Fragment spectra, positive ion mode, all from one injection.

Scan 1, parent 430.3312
81.0336:2[C5H5O+] 81.0699:2[C6H9+] 95.0856:2[C7H11+] 100.0756:5[C5H10NO+] 107.0855:2[C8H11+] 109.1010:1[C8H13+] 128.0706:29[C6H10NO2+] 140.1069:2[C8H14NO+] 147.1171:1[C11H15+] 156.1018:2[C8H14NO2+] 159.1170:1[C12H15+] 161.1325:5[C12H17+] 255.2108:3[C19H27+] 273.2207:3[C19H29O+] 358.0958:2 386.2440:2 430.3316:100[C27H44NO3+ (precursor)]
Annotation: Ion formula C27H44NO3+; adduct and structure open. Estimated probability 1.00. RT = 4.3 min

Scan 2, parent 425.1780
59.0496:16[C3H7O+] 81.0701:7[C6H9+] 91.0543:4[C7H7+] 93.0699:9[C7H9+] 105.0699:10[C8H9+] 107.0855:5[C8H11+] 117.0698:4[C9H9+] 117.0911:5[C6H13O2+] 119.0855:7[C9H11+] 121.1011:11 135.1165:5[C10H15+] 145.1012:16[C11H13+] 163.1118:31[C11H15O+] 181.1218:5[C11H17O2+] 223.1327:15[C13H19O3+] 245.1148:5[C13H18NaO3+] 283.1529:7 305.1353:60[C15H22NaO5+] 306.1391:5 365.1571:100[C17H26NaO7+] 366.1601:9 425.1778:82[C19H30NaO9+ (precursor)]
Annotation: Ion C19H30NaO9+, likely [M+Na]+ of C19H30O9; structure open. Estimated probability 0.97. RT = 4.3 min.
Possible structures for C19H30O9 [M+Na]+ (probability): CCC(OC(C)=O)C(C)C1OC(OC(C)=O)(C(=O)OC)CC(OC(C)=O)C1C 0.07; CC(=O)OCC(OC(C)=O)C(OC(C)=O)C1OC(C)(C)CC(OC(C)=O)C1C 0.05; CCC(OC(C)=O)C(OC(C)=O)C1OC(C)(C(=O)OC)CC(OC(C)=O)C1C 0.04; CCC(OC(C)=O)C(OC(C)=O)C1OC(OC(C)=O)(C(=O)OC)CC(C)C1C 0.04; something else 0.80

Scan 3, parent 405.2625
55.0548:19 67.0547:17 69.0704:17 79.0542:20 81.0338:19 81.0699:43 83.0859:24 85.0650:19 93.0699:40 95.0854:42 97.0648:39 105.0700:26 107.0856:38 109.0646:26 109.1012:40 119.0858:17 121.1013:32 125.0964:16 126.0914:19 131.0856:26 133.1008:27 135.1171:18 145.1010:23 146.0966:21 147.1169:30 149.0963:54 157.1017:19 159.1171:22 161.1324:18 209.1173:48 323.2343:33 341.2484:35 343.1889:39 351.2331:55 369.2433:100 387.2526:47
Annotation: No confident match or formula. RT = 4.3 min

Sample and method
Organism or sample type: Homo sapiens
MS platform: Q Exactive
Study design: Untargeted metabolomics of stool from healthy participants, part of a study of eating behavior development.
This injection: method: C18 RP-UHPLC, Q Exactive, positive mode; material: stool; clinical group: healthy; extract: ethanol-water (9:1)
Dataset: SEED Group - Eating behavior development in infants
